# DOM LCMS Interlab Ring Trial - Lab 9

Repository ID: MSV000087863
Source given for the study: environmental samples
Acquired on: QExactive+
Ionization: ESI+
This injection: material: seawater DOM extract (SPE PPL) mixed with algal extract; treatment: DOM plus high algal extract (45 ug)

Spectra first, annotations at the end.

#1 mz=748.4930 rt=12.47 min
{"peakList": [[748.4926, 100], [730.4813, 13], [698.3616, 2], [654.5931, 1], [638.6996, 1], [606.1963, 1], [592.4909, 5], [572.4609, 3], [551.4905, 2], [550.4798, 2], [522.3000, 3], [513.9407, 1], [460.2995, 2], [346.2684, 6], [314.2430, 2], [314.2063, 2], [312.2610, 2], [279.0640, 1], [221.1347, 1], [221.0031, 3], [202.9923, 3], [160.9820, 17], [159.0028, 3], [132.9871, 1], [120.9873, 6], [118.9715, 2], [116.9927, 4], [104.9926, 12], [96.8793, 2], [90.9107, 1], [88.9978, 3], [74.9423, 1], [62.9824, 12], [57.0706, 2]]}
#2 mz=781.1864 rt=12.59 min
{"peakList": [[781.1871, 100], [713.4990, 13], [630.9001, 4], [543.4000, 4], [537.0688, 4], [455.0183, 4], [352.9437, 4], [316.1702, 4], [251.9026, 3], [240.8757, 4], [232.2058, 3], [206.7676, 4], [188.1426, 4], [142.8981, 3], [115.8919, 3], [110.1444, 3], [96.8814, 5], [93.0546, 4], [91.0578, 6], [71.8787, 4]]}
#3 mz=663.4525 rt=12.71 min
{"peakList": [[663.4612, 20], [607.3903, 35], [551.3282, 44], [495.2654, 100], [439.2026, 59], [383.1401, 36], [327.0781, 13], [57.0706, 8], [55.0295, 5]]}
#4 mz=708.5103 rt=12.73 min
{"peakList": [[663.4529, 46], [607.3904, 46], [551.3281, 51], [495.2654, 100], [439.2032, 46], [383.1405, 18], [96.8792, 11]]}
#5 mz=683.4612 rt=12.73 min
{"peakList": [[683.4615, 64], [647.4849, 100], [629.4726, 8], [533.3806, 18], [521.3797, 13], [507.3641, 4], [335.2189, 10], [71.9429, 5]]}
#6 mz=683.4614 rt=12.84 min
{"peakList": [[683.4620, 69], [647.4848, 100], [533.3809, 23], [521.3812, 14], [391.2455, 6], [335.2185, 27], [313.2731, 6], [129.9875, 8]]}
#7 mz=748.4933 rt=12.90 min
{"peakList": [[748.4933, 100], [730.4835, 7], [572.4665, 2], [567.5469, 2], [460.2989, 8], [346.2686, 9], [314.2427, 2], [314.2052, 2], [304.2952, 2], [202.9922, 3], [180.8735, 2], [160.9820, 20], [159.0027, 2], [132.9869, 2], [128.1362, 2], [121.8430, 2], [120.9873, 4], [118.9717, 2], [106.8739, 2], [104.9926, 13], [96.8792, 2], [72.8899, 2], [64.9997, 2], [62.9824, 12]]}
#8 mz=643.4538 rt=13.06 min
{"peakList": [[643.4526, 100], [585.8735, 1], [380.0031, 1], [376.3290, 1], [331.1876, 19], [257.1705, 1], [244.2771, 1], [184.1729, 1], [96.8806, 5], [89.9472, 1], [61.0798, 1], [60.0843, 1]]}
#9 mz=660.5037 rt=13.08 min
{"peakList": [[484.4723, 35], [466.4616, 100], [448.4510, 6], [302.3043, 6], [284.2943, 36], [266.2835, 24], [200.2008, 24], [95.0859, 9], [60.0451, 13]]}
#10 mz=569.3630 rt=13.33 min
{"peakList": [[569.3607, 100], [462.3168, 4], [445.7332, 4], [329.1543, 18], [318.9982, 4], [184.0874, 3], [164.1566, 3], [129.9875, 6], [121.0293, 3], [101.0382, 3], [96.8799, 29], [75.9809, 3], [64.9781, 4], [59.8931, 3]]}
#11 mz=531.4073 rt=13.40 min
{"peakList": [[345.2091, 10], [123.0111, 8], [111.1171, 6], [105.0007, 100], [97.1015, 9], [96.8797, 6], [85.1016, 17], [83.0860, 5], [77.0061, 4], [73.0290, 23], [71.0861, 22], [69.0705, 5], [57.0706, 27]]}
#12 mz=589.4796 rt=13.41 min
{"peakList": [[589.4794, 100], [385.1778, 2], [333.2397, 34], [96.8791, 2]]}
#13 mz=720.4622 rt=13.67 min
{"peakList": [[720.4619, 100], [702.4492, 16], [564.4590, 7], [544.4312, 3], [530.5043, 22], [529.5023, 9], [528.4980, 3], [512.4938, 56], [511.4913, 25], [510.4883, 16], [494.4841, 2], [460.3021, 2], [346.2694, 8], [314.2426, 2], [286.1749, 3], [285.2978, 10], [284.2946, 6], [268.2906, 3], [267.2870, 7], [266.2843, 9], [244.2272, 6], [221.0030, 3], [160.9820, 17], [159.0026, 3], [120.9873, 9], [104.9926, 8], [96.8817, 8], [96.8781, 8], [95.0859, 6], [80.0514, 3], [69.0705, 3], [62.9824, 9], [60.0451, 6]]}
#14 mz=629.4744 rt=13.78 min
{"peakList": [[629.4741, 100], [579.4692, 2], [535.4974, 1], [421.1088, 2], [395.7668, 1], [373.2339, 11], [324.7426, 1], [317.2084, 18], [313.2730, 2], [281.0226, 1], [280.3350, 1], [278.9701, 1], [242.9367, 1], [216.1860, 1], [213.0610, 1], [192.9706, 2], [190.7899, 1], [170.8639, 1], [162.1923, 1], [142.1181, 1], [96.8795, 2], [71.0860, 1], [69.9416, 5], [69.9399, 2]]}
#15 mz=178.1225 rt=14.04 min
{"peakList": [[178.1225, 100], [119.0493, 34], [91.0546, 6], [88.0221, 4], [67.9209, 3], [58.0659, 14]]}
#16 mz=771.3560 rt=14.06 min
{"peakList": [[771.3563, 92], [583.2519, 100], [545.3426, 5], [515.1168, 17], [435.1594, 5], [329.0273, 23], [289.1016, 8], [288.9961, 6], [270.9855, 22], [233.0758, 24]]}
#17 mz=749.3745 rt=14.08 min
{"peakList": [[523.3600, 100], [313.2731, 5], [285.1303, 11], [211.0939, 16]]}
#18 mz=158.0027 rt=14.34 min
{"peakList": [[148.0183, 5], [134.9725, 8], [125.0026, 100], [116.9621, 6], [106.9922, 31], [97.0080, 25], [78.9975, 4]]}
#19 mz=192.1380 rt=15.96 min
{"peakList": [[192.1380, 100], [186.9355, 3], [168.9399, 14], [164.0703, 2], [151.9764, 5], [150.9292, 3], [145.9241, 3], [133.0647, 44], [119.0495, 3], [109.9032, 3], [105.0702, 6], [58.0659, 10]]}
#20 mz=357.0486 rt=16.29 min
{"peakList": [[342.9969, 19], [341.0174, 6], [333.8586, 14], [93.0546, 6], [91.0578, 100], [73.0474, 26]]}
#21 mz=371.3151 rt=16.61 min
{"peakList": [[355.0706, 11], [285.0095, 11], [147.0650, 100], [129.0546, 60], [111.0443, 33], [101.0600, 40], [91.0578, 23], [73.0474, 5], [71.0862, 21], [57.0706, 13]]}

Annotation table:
1 (748.4930): Not annotated.
2 (781.1864): Unassigned.
3 (663.4525): Unknown.
4 (708.5103): No annotation.
5 (683.4612): Unknown.
6 (683.4614): No annotation.
7 (748.4933): Not annotated.
8 (643.4538): No confident match or formula.
9 (660.5037): C36H70NO9+; most likely C36H69NO9 as [M+H]+. No structure assigned. Class: Sphingolipids.
Possible structures for C36H69NO9 [M+H]+ (probability): CCCCCCCCCCCCCCCC(O)C(COC1OC(C(=O)O)C(O)C(O)C1O)NC(=O)CCCCCCCCCCC (in silico) (0.20); other (0.80)
Peaks: 60.0451 C2H6NO+; 95.0859 C7H11+; 200.2008 C12H26NO+; 448.4510 C30H58NO+; 466.4616 C30H60NO2+ (loss of C6H10O7); 484.4723 C30H62NO3+ (loss of C6H8O6)
10 (569.3630): No annotation.
11 (531.4073): [M+H]+ of C30H58O5S; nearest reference CCCCCCCCCCCCOC(=O)CCSCCC(=O)OCCCCCCC(O)CCCCC, or a close isomer. Chain, branch and double-bond positions are not determined. Class: Carboxylic acids and derivatives.
Peaks: 71.0861 C5H11+; 73.0290 C3H5O2+; 77.0061 C2H5OS+; 83.0860 C6H11+; 85.1016 C6H13+; 97.1015 C7H13+; 105.0007 C3H5O2S+; 111.1171 C8H15+; 123.0111 C3H7O3S+
12 (589.4796): No confident match or formula.
13 (720.4622): Not annotated.
14 (629.4744): No confident match or formula.
15 (178.1225): Ion formula C11H16NO+; adduct and structure open. Class: Benzene and substituted derivatives. (p = 1.00).
Possible structures for C11H16NO [M]+ (probability): (3-formylphenyl)methyl-trimethylazanium, C[N+](C)(C)Cc1cccc(C=O)c1 (0.34); (2-formylphenyl)methyl-trimethylazanium, C[N+](C)(C)Cc1ccccc1C=O (0.27); trimethyl(phenacyl)azanium, C[N+](C)(C)CC(=O)c1ccccc1 (0.16); (4-formylphenyl)methyl-trimethylazanium, C[N+](C)(C)Cc1ccc(C=O)cc1 (0.04); other (0.19)
Peaks: 58.0659 C3H8N+ (loss of C8H8O); 91.0546 C7H7+ (loss of C4H9NO); 119.0493 C8H7O+ (loss of C3H9N); 178.1225 C11H16NO+ precursor
16 (771.3560): Unassigned.
17 (749.3745): No confident match or formula.
18 (158.0027): No confident match or formula.
19 (192.1380): Ion formula C12H18NO+; adduct and structure open. (p = 0.99).
Possible structures for C12H18NO [M]+ (probability): trimethyl-[2-(4-methylphenyl)-2-oxoethyl]azanium, Cc1ccc(C(=O)C[N+](C)(C)C)cc1 (0.36); (4-acetylphenyl)methyl-trimethylazanium, CC(=O)c1ccc(C[N+](C)(C)C)cc1 (0.07); other (0.57)
Peaks: 58.0659 C3H8N+ (loss of C9H10O); 105.0702 C8H9+ (loss of C4H9NO); 119.0495 C8H7O+ (loss of C4H11N); 133.0647 C9H9O+ (loss of C3H9N); 192.1380 C12H18NO+ precursor
20 (357.0486): No annotation.
21 (371.3151): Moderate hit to Di(2-ethylhexyl) adipate, C(=O)(CCCCC(=O)OCC(CC)CCCC)OCC(CC)CCCC; C22H42O4 as [M+H]+. The formula is firmer than the structure. Class: Fatty Acyls.
Peaks: 57.0706 C4H9+; 71.0862 C5H11+; 101.0600 C5H9O2+; 111.0443 C6H7O2+; 129.0546 C6H9O3+; 147.0650 C6H11O4+
